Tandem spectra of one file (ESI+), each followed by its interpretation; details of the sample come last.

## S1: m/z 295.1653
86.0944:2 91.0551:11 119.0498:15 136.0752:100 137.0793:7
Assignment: C15H22N2O4, seen as [M+H]+. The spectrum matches H-Tyr-Ile-OH, CCC(C)C(NC(=O)C(N)Cc1ccc(O)cc1)C(=O)O (MSI level 2). Alternative with the same formula: H-Tyr-Leu-OH (CC(C)CC(NC(=O)C(N)Cc1ccc(O)cc1)C(=O)O). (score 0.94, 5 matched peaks). RT = 2.2 min.
Fragment ions: 119.0498 C8H7O+; 136.0752 C8H10NO+

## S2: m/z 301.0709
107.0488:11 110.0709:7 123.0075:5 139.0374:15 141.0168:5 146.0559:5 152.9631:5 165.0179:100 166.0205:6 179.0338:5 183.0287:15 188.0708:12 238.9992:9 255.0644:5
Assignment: The ion is C16H13O6+. RT = 2.6 min.
Fragment ions: 107.0488 C7H7O+; 165.0179 C8H5O4+; 179.0338 C9H7O4+; 183.0287 C8H7O5+; 255.0644 C15H11O4+

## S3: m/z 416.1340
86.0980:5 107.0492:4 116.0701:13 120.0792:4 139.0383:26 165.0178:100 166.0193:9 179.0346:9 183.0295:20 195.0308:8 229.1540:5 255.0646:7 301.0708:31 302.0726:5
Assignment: Ion C21H22NO8+, likely [M+H]+ of C21H21NO8; structure open. Likely class: Flavonoids. RT = 2.9 min.
Fragment ions: 107.0492 C7H7O+; 116.0701 C5H10NO2+; 139.0383 C7H7O3+; 165.0178 C8H5O4+; 255.0646 C15H11O4+; 301.0708 C16H13O6+

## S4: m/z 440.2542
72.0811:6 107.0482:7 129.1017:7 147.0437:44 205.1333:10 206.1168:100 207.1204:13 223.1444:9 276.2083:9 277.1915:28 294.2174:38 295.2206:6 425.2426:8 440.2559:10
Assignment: Ion C25H34N3O4+, likely [M+H]+ of C25H33N3O4; structure open. RT = 3.1 min.
Fragment ions: 72.0811 C4H10N+; 107.0482 C7H7O+; 129.1017 C6H13N2O+; 147.0437 C9H7O2+; 205.1333 C12H17N2O+; 206.1168 C12H16NO2+; 223.1444 C12H19N2O2+; 277.1915 C16H25N2O2+; 294.2174 C16H28N3O2+; 440.2559 precursor
Ranked candidates for C25H33N3O4 [M+H]+: NCCCCN(CCCNC(=O)CCc1ccc(O)cc1)C(=O)C=Cc1ccc(O)cc1 (in silico) 13%; O=C(C=Cc1ccc(O)cc1)NCCCCNCCCNC(=O)CCc1ccc(O)cc1 (in silico) 9%; something else 78%

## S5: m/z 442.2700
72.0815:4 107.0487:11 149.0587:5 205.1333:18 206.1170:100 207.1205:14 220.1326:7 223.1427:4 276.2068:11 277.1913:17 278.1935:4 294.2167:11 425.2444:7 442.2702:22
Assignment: Ion C25H36N3O4+, likely [M+H]+ of C25H35N3O4; structure open. RT = 3.1 min.
Fragment ions: 107.0487 C7H7O+; 149.0587 C9H9O2+; 205.1333 C12H17N2O+; 206.1170 C12H16NO2+; 220.1326 C13H18NO2+; 276.2068 C16H26N3O+; 277.1913 C16H25N2O2+; 294.2167 C16H28N3O2+; 425.2444 C25H33N2O4+; 442.2702 precursor
Ranked candidates for C25H35N3O4 [M+H]+: NCCCCN(CCCNC(=O)CCc1ccc(O)cc1)C(=O)CCc1ccc(O)cc1 (in silico) 11%; O=C(CCc1ccc(O)cc1)NCCCCNCCCNC(=O)CCc1ccc(O)cc1 (in silico) 5%; something else 84%

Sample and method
Species: Mus musculus
MS platform: impact
Preparation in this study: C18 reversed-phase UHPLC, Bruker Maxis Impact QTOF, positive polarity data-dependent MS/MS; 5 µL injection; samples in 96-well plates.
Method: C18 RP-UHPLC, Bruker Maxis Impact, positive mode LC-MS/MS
Keywords: GNPS, Metabolomics, mus musculus
Accession: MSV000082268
